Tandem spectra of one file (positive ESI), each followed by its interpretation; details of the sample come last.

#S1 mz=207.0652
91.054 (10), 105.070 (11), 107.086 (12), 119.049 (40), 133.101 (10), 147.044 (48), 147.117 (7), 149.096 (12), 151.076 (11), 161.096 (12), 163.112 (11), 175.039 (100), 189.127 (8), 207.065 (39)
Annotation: Ion formula C11H11O4+; adduct and structure open. Likely class: Cinnamic acids and derivatives. Estimated probability 1.00. Eluted at 5.8 min.
Annotated peaks: 91.054 C7H7+ | 105.070 C8H9+ | 107.086 C8H11+ (loss of C3O4) | 119.049 C8H7O+ (loss of C3H4O3) | 147.044 C9H7O2+ (loss of C2H4O2) | 151.076 C9H11O2+ (loss of C2O2) | 175.039 C10H7O3+ (loss of CH4O) | 207.065 precursor

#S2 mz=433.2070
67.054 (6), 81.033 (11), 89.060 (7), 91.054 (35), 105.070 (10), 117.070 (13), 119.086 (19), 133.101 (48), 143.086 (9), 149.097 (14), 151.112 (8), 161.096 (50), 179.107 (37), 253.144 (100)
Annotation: Ion C20H33O10+, likely [M+H]+ of C20H32O10; structure open. Estimated probability 0.96. Eluted at 5.8 min.
Annotated peaks: 67.054 C5H7+ | 81.033 C5H5O+ | 89.060 C4H9O2+ | 91.054 C7H7+ | 105.070 C8H9+ | 117.070 C9H9+ | 119.086 C9H11+ | 133.101 C10H13+ | 143.086 C11H11+ | 149.097 C10H13O+ | 151.112 C10H15O+ | 161.096 C11H13O+ | 179.107 C11H15O2+ | 253.144 C14H21O4+

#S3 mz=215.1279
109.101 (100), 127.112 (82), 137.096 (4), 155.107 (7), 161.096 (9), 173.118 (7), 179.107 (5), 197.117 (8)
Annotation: Ion formula C11H19O4+; adduct and structure open. Estimated probability 1.00. Eluted at 5.9 min.
Annotated peaks: 109.101 C8H13+ | 127.112 C8H15O+ (loss of C3H4O3) | 137.096 C9H13O+ (loss of C2H6O3) | 155.107 C9H15O2+ (loss of C2H4O2) | 161.096 C11H13O+ (loss of 3 H2O) | 173.118 C9H17O3+ (loss of C2H2O) | 179.107 C11H15O2+ (loss of 2 H2O) | 197.117 C11H17O3+ (loss of H2O)

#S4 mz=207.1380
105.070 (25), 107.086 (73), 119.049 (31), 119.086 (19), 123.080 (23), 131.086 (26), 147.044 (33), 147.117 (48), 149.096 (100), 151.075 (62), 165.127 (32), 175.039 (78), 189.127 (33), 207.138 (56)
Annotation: Ion formula C13H19O2+; adduct and structure open. Estimated probability 0.98. Eluted at 5.8 min.
Possible structures for C13H18O2 [M+H]+ (probability): 0.08 3,5,5-trimethyl-4-[(E)-3-oxobut-1-enyl]cyclohex-2-en-1-one, CC(=O)C=CC1C(C)=CC(=O)CC1(C)C | 0.03 4-Oxo-b-ionone, CC(=O)C=CC1=C(C)C(=O)CCC1(C)C | 0.89 something else
Annotated peaks: 105.070 C8H9+ | 107.086 C8H11+ | 119.049 C8H7O+ (loss of C5H12O) | 119.086 C9H11+ (loss of C4H8O2) | 123.080 C8H11O+ (loss of C5H8O) | 131.086 C10H11+ (loss of C3H8O2) | 147.117 C11H15+ (loss of C2H4O2) | 149.096 C10H13O+ (loss of C3H6O) | 151.075 C9H11O2+ (loss of C4H8) | 165.127 C11H17O+ (loss of C2H2O) | 189.127 C13H17O+ (loss of H2O) | 207.138 precursor

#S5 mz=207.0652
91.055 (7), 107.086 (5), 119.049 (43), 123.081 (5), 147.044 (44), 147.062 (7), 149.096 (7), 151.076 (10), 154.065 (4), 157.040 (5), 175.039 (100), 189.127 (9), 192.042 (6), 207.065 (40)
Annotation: Ion formula C11H11O4+; adduct and structure open. Estimated probability 1.00. Eluted at 5.9 min.
Annotated peaks: 91.055 C7H7+ | 107.086 C8H11+ (loss of C3O4) | 119.049 C8H7O+ (loss of C3H4O3) | 123.081 C8H11O+ (loss of C3O3) | 147.044 C9H7O2+ (loss of C2H4O2) | 151.076 C9H11O2+ (loss of C2O2) | 175.039 C10H7O3+ (loss of CH4O) | 207.065 precursor

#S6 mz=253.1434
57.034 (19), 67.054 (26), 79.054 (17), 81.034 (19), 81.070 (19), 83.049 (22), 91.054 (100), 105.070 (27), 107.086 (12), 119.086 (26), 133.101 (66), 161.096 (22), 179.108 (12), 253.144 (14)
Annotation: Ion formula C14H21O4+; adduct and structure open. Estimated probability 1.00. Eluted at 5.8 min.
Annotated peaks: 57.034 C3H5O+ | 67.054 C5H7+ | 79.054 C6H7+ | 81.034 C5H5O+ | 81.070 C6H9+ | 83.049 C5H7O+ | 91.054 C7H7+ | 105.070 C8H9+ | 107.086 C8H11+ | 119.086 C9H11+ | 133.101 C10H13+ | 161.096 C11H13O+ (loss of C3H8O3) | 179.108 C11H15O2+ (loss of C3H6O2) | 253.144 precursor

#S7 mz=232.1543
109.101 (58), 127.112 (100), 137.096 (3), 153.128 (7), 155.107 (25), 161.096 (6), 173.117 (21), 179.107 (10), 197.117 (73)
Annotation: Ion formula C11H22NO4+; adduct and structure open. Estimated probability 1.00. Eluted at 5.9 min.
Annotated peaks: 109.101 C8H13+ | 127.112 C8H15O+ | 153.128 C10H17O+ (loss of CH5NO3) | 155.107 C9H15O2+ (loss of C2H7NO2) | 161.096 C11H13O+ (loss of H9NO3) | 173.117 C9H17O3+ (loss of C2H5NO) | 179.107 C11H15O2+ (loss of 2 H2O + NH3) | 197.117 C11H17O3+ (loss of H2O + NH3)

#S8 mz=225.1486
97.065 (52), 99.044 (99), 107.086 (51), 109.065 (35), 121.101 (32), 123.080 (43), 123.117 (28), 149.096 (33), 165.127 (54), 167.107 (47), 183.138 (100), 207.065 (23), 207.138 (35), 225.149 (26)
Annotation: Ion formula C13H21O3+; adduct and structure open. Estimated probability 1.00. Eluted at 5.8 min.
Annotated peaks: 97.065 C6H9O+ | 99.044 C5H7O2+ | 107.086 C8H11+ | 109.065 C7H9O+ | 121.101 C9H13+ | 123.080 C8H11O+ | 123.117 C9H15+ | 149.096 C10H13O+ (loss of C3H8O2) | 165.127 C11H17O+ (loss of C2H4O2) | 167.107 C10H15O2+ (loss of C3H6O) | 183.138 C11H19O2+ (loss of C2H2O) | 207.138 C13H19O2+ (loss of H2O) | 225.149 precursor

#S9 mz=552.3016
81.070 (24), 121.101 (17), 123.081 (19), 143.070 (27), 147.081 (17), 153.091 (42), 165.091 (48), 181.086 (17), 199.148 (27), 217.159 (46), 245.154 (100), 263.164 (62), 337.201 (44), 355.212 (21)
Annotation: Ion C25H46NO12+, likely [M+NH4]+ of C25H42O12; structure open. Estimated probability 0.99. Eluted at 5.7 min.
Annotated peaks: 81.070 C6H9+ | 121.101 C9H13+ | 123.081 C8H11O+ | 143.070 C7H11O3+ | 147.081 C10H11O+ | 153.091 C9H13O2+ | 165.091 C10H13O2+ | 181.086 C10H13O3+ | 199.148 C15H19+ | 217.159 C15H21O+ | 245.154 C16H21O2+ | 263.164 C16H23O3+ | 355.212 C19H31O6+

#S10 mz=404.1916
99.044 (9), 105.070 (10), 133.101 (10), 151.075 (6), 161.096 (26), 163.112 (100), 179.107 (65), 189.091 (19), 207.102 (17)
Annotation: Ion C18H30NO9+, likely [M+NH4]+ of C18H26O9; structure open. Estimated probability 0.91. Eluted at 5.9 min.
Annotated peaks: 99.044 C5H7O2+ | 105.070 C8H9+ | 133.101 C10H13+ | 151.075 C9H11O2+ | 161.096 C11H13O+ | 163.112 C11H15O+ | 179.107 C11H15O2+ | 189.091 C12H13O2+ | 207.102 C12H15O3+

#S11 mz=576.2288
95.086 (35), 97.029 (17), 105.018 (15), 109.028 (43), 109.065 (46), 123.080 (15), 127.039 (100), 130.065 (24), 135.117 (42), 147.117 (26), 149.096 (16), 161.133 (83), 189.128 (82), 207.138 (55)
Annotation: Ion formula C25H38NO14+; adduct and structure open. Estimated probability 0.99. Eluted at 5.7 min.
Annotated peaks: 95.086 C7H11+ | 97.029 C5H5O2+ | 105.018 C3H5O4+ | 109.028 C6H5O2+ | 109.065 C7H9O+ | 123.080 C8H11O+ | 127.039 C6H7O3+ | 135.117 C10H15+ | 147.117 C11H15+ | 149.096 C10H13O+ | 161.133 C12H17+ | 189.128 C13H17O+ | 207.138 C13H19O2+

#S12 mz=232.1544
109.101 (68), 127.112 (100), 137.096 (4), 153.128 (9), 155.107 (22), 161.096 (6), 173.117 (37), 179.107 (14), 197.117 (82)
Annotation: Ion formula C11H22NO4+; adduct and structure open. Estimated probability 1.00. Eluted at 5.9 min.
Annotated peaks: 109.101 C8H13+ | 127.112 C8H15O+ | 137.096 C9H13O+ (loss of C2H9NO3) | 153.128 C10H17O+ (loss of CH5NO3) | 155.107 C9H15O2+ (loss of C2H7NO2) | 161.096 C11H13O+ (loss of H9NO3) | 173.117 C9H17O3+ (loss of C2H5NO) | 179.107 C11H15O2+ (loss of 2 H2O + NH3) | 197.117 C11H17O3+ (loss of H2O + NH3)

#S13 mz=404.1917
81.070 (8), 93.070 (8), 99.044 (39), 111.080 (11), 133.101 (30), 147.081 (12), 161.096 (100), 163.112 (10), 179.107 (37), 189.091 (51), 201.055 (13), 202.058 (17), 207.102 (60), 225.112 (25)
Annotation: Ion C18H30NO9+, likely [M+NH4]+ of C18H26O9; structure open. Estimated probability 1.00. Eluted at 5.7 min.
Annotated peaks: 81.070 C6H9+ | 93.070 C7H9+ | 99.044 C5H7O2+ | 111.080 C7H11O+ | 133.101 C10H13+ | 147.081 C10H11O+ | 161.096 C11H13O+ | 163.112 C11H15O+ | 179.107 C11H15O2+ | 189.091 C12H13O2+ | 201.055 C12H9O3+ | 207.102 C12H15O3+ | 225.112 C12H17O4+

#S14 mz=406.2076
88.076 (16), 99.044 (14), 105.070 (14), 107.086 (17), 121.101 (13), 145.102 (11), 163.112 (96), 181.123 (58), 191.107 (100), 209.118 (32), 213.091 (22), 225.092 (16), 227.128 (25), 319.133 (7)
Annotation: Ion C18H32NO9+, likely [M+NH4]+ of C18H28O9; structure open. Estimated probability 0.96. Eluted at 5.9 min.
Possible structures for C18H28O9 [M+NH4]+ (probability): 0.06 12:4+3O fatty acyl hexoside, O=C(O)CC1CCC(=O)C1CC=CCCOC1OC(CO)C(O)C(O)C1O | 0.05 CC=CC(CC1C(=O)CCC1CC(=O)O)OC1OC(CO)C(O)C(O)C1O | 0.89 something else
Annotated peaks: 99.044 C5H7O2+ | 105.070 C8H9+ | 107.086 C8H11+ | 121.101 C9H13+ | 145.102 C11H13+ | 163.112 C11H15O+ | 181.123 C11H17O2+ | 191.107 C12H15O2+ | 209.118 C12H17O3+ | 213.091 C14H13O2+ | 227.128 C12H19O4+

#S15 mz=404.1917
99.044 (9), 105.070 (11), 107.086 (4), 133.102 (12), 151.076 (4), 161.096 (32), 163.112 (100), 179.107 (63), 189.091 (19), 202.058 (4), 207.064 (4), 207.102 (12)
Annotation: Ion C18H30NO9+, likely [M+NH4]+ of C18H26O9; structure open. Estimated probability 0.91. Eluted at 5.9 min.
Annotated peaks: 99.044 C5H7O2+ | 105.070 C8H9+ | 107.086 C8H11+ | 133.102 C10H13+ | 151.076 C9H11O2+ | 161.096 C11H13O+ | 163.112 C11H15O+ | 179.107 C11H15O2+ | 189.091 C12H13O2+ | 207.102 C12H15O3+

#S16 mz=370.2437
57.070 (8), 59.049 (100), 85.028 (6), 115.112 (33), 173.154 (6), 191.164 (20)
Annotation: Ion C16H36NO8+, likely [M+NH4]+ of C16H32O8; structure open. Estimated probability 0.99. Eluted at 5.8 min.
Possible structures for C16H32O8 [M+NH4]+ (probability): 0.17 CCCCOCC(C)OCC(C)OC1OC(CO)C(O)C(O)C1O (in silico) | 0.83 something else
Annotated peaks: 57.070 C4H9+ | 59.049 C3H7O+ | 85.028 C4H5O2+ | 115.112 C7H15O+ | 173.154 C10H21O2+ | 191.164 C10H23O3+

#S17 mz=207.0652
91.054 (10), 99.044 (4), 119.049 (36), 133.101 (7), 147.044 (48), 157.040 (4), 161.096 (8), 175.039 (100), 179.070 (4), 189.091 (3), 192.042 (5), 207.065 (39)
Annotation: Ion formula C11H11O4+; adduct and structure open. Estimated probability 1.00. Eluted at 5.7 min.
Annotated peaks: 91.054 C7H7+ | 119.049 C8H7O+ (loss of C3H4O3) | 147.044 C9H7O2+ (loss of C2H4O2) | 175.039 C10H7O3+ (loss of CH4O) | 179.070 C10H11O3+ (loss of CO) | 207.065 precursor

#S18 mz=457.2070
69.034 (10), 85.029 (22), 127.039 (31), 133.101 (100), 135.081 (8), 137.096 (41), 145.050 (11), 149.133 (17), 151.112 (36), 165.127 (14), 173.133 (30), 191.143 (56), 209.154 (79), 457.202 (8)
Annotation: Ion formula C22H33O10+; adduct and structure open. Estimated probability 1.00. Eluted at 5.9 min.
Annotated peaks: 69.034 C4H5O+ | 85.029 C4H5O2+ | 127.039 C6H7O3+ | 133.101 C10H13+ | 135.081 C9H11O+ | 137.096 C9H13O+ | 145.050 C6H9O4+ | 149.133 C11H17+ | 151.112 C10H15O+ | 165.127 C11H17O+ | 173.133 C13H17+ | 191.143 C13H19O+ | 209.154 C13H21O2+ | 457.202 precursor

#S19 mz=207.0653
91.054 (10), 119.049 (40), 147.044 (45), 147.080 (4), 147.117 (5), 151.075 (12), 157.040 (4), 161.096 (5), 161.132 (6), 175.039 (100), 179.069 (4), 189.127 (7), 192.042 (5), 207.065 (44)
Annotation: Ion formula C11H11O4+; adduct and structure open. Likely class: Cinnamic acids and derivatives. Estimated probability 1.00. Eluted at 5.7 min.
Annotated peaks: 91.054 C7H7+ | 119.049 C8H7O+ (loss of C3H4O3) | 147.044 C9H7O2+ (loss of C2H4O2) | 151.075 C9H11O2+ (loss of C2O2) | 175.039 C10H7O3+ (loss of CH4O) | 179.069 C10H11O3+ (loss of CO) | 207.065 precursor

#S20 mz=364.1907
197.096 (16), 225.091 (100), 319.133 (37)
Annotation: Ion formula C23H26NO3+; adduct and structure open. Estimated probability 0.96. Eluted at 5.7 min.
Annotated peaks: 197.096 C14H13O+ | 225.091 C15H13O2+ | 319.133 C21H19O3+ (loss of C2H7N)

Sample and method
Organism: Arabidopsis thaliana
Acquired on: Q Exactive
This injection: genotype: tt4-2 mutant
Project: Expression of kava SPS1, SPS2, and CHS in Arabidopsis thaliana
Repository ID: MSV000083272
